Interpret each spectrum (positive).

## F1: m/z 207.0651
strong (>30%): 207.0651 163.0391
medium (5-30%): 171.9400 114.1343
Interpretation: The ion is C11H11O4+. (p = 0.96). Retention 72 s.
Assigned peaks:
- m/z 163.0391 C9H7O3+
- m/z 207.0651 C11H11O4+ (precursor)
Chance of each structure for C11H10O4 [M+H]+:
- 7-(2-hydroxyethoxy)chromen-2-one, O=c1ccc2ccc(OCCO)cc2o1 7%
- Vinyl caffeate, C=COC(=O)C=Cc1ccc(O)c(O)c1 4%
- none of these 89%

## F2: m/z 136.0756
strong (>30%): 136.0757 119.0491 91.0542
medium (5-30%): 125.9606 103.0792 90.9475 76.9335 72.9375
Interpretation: The ion is C8H10NO+. (p = 1.00). Retention 75 s.
Assigned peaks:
- m/z 91.0542 C7H7+
- m/z 119.0491 C8H7O+
- m/z 136.0757 C8H10NO+ (precursor)

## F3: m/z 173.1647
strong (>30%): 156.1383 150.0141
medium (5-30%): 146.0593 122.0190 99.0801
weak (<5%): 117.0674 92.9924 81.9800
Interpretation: Ion C9H21N2O+, likely [M+H]+ of C9H20N2O; structure open. (p = 0.99). Retention 77 s.
Assigned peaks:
- m/z 99.0801 C6H11O+
- m/z 156.1383 C9H18NO+
Chance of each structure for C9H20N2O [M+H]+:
- N-(3-aminopropyl)hexanamide, CCCCCC(=O)NCCCN (in silico) 14%
- N-(3-aminopropyl)-3-methylpentanamide, CCC(C)CC(=O)NCCCN 5%
- none of these 81%

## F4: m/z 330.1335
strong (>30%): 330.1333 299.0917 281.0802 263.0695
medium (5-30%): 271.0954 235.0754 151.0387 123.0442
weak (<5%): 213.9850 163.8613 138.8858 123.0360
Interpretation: The ion is C18H20NO5+. (p = 1.00). Retention 102 s.
Assigned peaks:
- m/z 123.0442 C7H7O2+
- m/z 151.0387 C8H7O3+
- m/z 235.0754 C16H11O2+
- m/z 263.0695 C17H11O3+
- m/z 271.0954 C16H15O4+
- m/z 281.0802 C17H13O4+
- m/z 299.0917 C17H15O5+
- m/z 330.1333 C18H20NO5+ (precursor)

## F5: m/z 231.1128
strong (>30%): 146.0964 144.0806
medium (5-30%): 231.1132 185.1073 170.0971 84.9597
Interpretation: Ion C13H15N2O2+, likely [M+H]+ of C13H14N2O2; structure open. (p = 0.96). Retention 104 s.
Assigned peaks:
- m/z 144.0806 C10H10N+
- m/z 146.0964 C10H12N+
- m/z 170.0971 C12H12N+
- m/z 185.1073 C12H13N2+
- m/z 231.1132 C13H15N2O2+ (precursor)

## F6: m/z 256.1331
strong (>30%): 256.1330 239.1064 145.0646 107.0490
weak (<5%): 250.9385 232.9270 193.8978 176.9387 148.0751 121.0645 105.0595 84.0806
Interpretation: The ion is C16H18NO2+. Class: Isoquinolines and derivatives. (p = 1.00). Retention 125 s.
Assigned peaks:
- m/z 107.0490 C7H7O+
- m/z 121.0645 C8H9O+
- m/z 145.0646 C10H9O+
- m/z 148.0751 C9H10NO+
- m/z 239.1064 C16H15O2+
- m/z 256.1330 C16H18NO2+ (precursor)

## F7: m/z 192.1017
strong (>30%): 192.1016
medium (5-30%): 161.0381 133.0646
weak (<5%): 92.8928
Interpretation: The ion is C11H14NO2+. (p = 0.98). Retention 126 s.
Assigned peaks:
- m/z 133.0646 C9H9O+
- m/z 192.1016 C11H14NO2+ (precursor)

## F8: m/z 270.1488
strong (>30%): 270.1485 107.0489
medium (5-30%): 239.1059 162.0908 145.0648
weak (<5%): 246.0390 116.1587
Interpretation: Ion C17H20NO2+, likely [M+H]+ of C17H19NO2; structure open. Class: Isoquinolines and derivatives. (p = 1.00). Retention 131 s.
Assigned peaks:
- m/z 107.0489 C7H7O+
- m/z 145.0648 C10H9O+
- m/z 162.0908 C10H12NO+
- m/z 239.1059 C16H15O2+
- m/z 270.1485 C17H20NO2+ (precursor)

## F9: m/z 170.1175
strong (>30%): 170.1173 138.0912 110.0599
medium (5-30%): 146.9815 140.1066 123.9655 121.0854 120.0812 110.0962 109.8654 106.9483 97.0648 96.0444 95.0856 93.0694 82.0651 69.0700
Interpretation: The ion is C9H16NO2+. (p = 1.00). Retention 132 s.
Assigned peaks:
- m/z 69.0700 C5H9+
- m/z 82.0651 C5H8N+
- m/z 93.0694 C7H9+
- m/z 95.0856 C7H11+
- m/z 96.0444 C5H6NO+
- m/z 97.0648 C6H9O+
- m/z 110.0599 C6H8NO+
- m/z 110.0962 C7H12N+
- m/z 120.0812 C8H10N+
- m/z 138.0912 C8H12NO+
- m/z 140.1066 C8H14NO+
- m/z 170.1173 C9H16NO2+ (precursor)

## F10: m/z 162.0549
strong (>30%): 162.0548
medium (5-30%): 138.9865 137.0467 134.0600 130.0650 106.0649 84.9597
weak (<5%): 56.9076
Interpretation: Ion C9H8NO2+, likely [M+H]+ of C9H7NO2; structure open. (p = 0.94). Retention 135 s.
Assigned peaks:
- m/z 106.0649 C7H8N+
- m/z 134.0600 C8H8NO+
- m/z 137.0467 C7H7NO2+•
- m/z 162.0548 C9H8NO2+ (precursor)
Chance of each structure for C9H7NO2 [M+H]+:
- 6-Amino-2H-chromen-2-one, Nc1ccc2oc(=O)ccc2c1 16%
- 3-Aminocoumarin, Nc1cc2ccccc2oc1=O 3%
- none of these 81%

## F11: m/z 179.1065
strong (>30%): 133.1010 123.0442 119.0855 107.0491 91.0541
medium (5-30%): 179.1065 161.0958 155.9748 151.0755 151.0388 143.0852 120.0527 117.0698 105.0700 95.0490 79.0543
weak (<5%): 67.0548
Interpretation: Ion C11H15O2+, likely [M+H]+ of C11H14O2; structure open. (p = 0.73). Retention 140 s.
Assigned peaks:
- m/z 67.0548 C5H7+
- m/z 79.0543 C6H7+
- m/z 91.0541 C7H7+
- m/z 95.0490 C6H7O+
- m/z 105.0700 C8H9+
- m/z 107.0491 C7H7O+
- m/z 117.0698 C9H9+
- m/z 119.0855 C9H11+
- m/z 123.0442 C7H7O2+
- m/z 133.1010 C10H13+
- m/z 143.0852 C11H11+
- m/z 151.0755 C9H11O2+
- m/z 161.0958 C11H13O+
- m/z 179.1065 C11H15O2+ (precursor)

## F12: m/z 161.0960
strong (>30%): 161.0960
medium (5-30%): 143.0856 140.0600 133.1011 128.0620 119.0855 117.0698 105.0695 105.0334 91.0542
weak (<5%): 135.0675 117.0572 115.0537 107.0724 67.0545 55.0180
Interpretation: The ion is C11H13O+. (p = 1.00) Co-elutes with F11, which gives this ion as a fragment: possibly formed in the source. Retention 140 s.
Assigned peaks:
- m/z 55.0180 C3H3O+
- m/z 67.0545 C5H7+
- m/z 91.0542 C7H7+
- m/z 105.0334 C7H5O+
- m/z 105.0695 C8H9+
- m/z 115.0537 C9H7+
- m/z 117.0698 C9H9+
- m/z 119.0855 C9H11+
- m/z 128.0620 C10H8+•
- m/z 133.1011 C10H13+
- m/z 143.0856 C11H11+
- m/z 161.0960 C11H13O+ (precursor)

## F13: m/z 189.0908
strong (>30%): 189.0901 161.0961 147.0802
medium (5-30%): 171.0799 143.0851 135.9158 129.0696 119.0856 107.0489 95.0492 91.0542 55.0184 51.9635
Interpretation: The ion is C12H13O2+. (p = 1.00). Retention 141 s.
Assigned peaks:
- m/z 55.0184 C3H3O+
- m/z 91.0542 C7H7+
- m/z 95.0492 C6H7O+
- m/z 107.0489 C7H7O+
- m/z 119.0856 C9H11+
- m/z 129.0696 C10H9+
- m/z 143.0851 C11H11+
- m/z 147.0802 C10H11O+
- m/z 161.0961 C11H13O+
- m/z 171.0799 C12H11O+
- m/z 189.0901 C12H13O2+ (precursor)

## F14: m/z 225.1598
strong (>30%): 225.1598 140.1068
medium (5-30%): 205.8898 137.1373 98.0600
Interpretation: Ion C12H21N2O2+, likely [M+H]+ of C12H20N2O2; structure open. (p = 0.90). Retention 145 s.
Assigned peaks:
- m/z 98.0600 C5H8NO+
- m/z 140.1068 C8H14NO+
- m/z 225.1598 C12H21N2O2+ (precursor)

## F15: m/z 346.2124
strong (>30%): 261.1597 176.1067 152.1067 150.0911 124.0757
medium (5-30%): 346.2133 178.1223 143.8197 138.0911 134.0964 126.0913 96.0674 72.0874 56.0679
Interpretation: Best ion formula, uncertain: C19H28N3O3+. (p = 0.60). Retention 148 s.
Assigned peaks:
- m/z 124.0757 C7H10NO+
- m/z 126.0913 C7H12NO+
- m/z 134.0964 C9H12N+
- m/z 138.0911 C8H12NO+
- m/z 150.0911 C9H12NO+
- m/z 152.1067 C9H14NO+
- m/z 176.1067 C11H14NO+
- m/z 178.1223 C11H16NO+
- m/z 261.1597 C15H21N2O2+
- m/z 346.2133 C19H28N3O3+ (precursor)

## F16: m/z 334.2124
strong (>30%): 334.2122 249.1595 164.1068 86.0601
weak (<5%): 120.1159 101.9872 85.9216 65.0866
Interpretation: Ion C18H28N3O3+, likely [M+H]+ of C18H27N3O3; structure open. (p = 0.82). Retention 148 s.
Assigned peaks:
- m/z 86.0601 C4H8NO+
- m/z 164.1068 C10H14NO+
- m/z 249.1595 C14H21N2O2+
- m/z 334.2122 C18H28N3O3+ (precursor)

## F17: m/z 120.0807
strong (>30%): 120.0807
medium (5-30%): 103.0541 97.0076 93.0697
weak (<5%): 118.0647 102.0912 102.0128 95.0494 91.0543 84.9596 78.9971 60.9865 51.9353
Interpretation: The ion is C8H10N+. (p = 1.00). Retention 148 s.
Assigned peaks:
- m/z 91.0543 C7H7+
- m/z 93.0697 C7H9+
- m/z 103.0541 C8H7+
- m/z 120.0807 C8H10N+ (precursor)

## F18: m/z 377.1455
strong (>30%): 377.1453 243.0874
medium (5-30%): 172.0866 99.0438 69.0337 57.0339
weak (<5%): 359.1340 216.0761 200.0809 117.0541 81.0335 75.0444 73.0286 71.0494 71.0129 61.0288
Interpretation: C17H20N4O6, seen as [M+H]+. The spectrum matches Riboflavin, Cc1cc2nc3c(=O)[nH]c(=O)nc-3n(CC(O)C(O)C(O)CO)c2cc1C (MSI level 2). Compound class: Organoheterocyclic compounds > Pteridines and derivatives. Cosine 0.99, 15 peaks. Retention 150 s.
Assigned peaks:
- m/z 57.0339 C3H5O+
- m/z 61.0288 C2H5O2+
- m/z 69.0337 C4H5O+
- m/z 71.0129 C3H3O2+
- m/z 71.0494 C4H7O+
- m/z 73.0286 C3H5O2+
- m/z 75.0444 C3H7O2+
- m/z 81.0335 C5H5O+
- m/z 99.0438 C5H7O2+
- m/z 117.0541 C5H9O3+
- m/z 172.0866 C10H10N3+
- m/z 200.0809 C11H10N3O+
- m/z 216.0761 C11H10N3O2+
- m/z 243.0874 C12H11N4O2+ (piece *n1c2nc(=O)[nH]c(=O)c-2nc2cc(C)c(C)cc21)
- m/z 359.1340 C17H19N4O5+
- m/z 377.1453 C17H21N4O6+ (precursor)

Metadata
Source given for the study: environmental samples
Acquired on: Q Exactive
Study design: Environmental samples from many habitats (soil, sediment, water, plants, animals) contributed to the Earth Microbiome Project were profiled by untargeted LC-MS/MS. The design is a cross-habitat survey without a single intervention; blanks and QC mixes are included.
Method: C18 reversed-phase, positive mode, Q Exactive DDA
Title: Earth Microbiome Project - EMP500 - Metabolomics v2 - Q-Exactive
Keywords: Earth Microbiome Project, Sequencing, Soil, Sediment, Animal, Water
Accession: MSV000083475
